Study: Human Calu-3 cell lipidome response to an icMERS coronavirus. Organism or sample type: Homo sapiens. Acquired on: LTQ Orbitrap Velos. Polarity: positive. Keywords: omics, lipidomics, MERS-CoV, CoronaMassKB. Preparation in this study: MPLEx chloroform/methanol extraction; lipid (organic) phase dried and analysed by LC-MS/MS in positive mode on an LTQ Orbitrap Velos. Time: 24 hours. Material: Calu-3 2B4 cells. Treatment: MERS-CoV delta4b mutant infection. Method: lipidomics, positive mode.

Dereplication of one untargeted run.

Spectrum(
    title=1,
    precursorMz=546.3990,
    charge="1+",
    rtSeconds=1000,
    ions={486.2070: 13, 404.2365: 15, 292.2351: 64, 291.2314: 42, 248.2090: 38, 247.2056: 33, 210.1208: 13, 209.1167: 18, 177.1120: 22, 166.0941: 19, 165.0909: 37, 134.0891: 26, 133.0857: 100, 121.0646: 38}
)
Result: C29H56NO8+; most likely C29H52O8 as [M+NH4]+. No structure assigned. Confidence 0.94.
Possible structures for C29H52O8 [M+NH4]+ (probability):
CCCCCCCCCc1ccc(OCCOCCOCCOCCOCCOCCOCCO)cc1 35%
CCCCCCC(C)(C)c1ccc(OCCOCCOCCOCCOCCOCCOCCO)cc1 15%
none of these 50%
Peak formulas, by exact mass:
121.0646: C8H9O+
165.0909: C10H13O2+
209.1167: C12H17O3+
247.2056: C17H27O+
291.2314: C19H31O2+

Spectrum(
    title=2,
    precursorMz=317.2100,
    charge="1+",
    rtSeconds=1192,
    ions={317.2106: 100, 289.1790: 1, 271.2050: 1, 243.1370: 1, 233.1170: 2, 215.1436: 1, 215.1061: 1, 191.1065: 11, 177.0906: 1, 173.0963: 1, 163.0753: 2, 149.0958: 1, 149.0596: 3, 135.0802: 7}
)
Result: Ion formula C20H29O3+; adduct and structure open. Confidence 0.99.
Peak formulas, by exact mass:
135.0802: C9H11O+
149.0596: C9H9O2+
149.0958: C10H13O+
163.0753: C10H11O2+
173.0963: C12H13O+
177.0906: C11H13O2+
191.1065: C12H15O2+
215.1061: C14H15O2+
215.1436: C15H19O+
233.1170: C14H17O3+
243.1370: C16H19O2+
271.2050: C19H27O+
289.1790: C18H25O3+
317.2106: C20H29O3+ precursor

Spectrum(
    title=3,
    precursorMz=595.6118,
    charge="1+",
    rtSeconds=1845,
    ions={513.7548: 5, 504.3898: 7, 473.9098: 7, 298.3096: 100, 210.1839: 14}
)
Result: Ion formula C38H79N2O2+; adduct and structure open. Confidence 0.96.
Peak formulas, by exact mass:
210.1839: C13H24NO+
298.3096: C19H40NO+

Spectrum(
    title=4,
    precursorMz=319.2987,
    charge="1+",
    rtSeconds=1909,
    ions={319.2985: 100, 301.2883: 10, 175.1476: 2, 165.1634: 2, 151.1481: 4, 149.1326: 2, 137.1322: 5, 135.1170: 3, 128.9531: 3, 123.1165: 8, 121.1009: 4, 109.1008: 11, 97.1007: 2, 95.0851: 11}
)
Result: Ion formula C22H39O+; adduct and structure open. Likely class: Fatty Acyls. Confidence 1.00.
Peak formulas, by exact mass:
95.0851: C7H11+
97.1007: C7H13+
109.1008: C8H13+
121.1009: C9H13+
123.1165: C9H15+
135.1170: C10H15+
137.1322: C10H17+
149.1326: C11H17+
151.1481: C11H19+
165.1634: C12H21+
175.1476: C13H19+
301.2883: C22H37+
319.2985: C22H39O+ precursor

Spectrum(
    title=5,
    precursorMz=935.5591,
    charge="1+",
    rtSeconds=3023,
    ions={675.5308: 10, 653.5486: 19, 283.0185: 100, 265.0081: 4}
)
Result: [M+Na]+ of PI 40:5, C49H85O13P. Confidence 0.97.
Peak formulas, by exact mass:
265.0081: C6H11NaO8P+
283.0185: C6H13NaO9P+
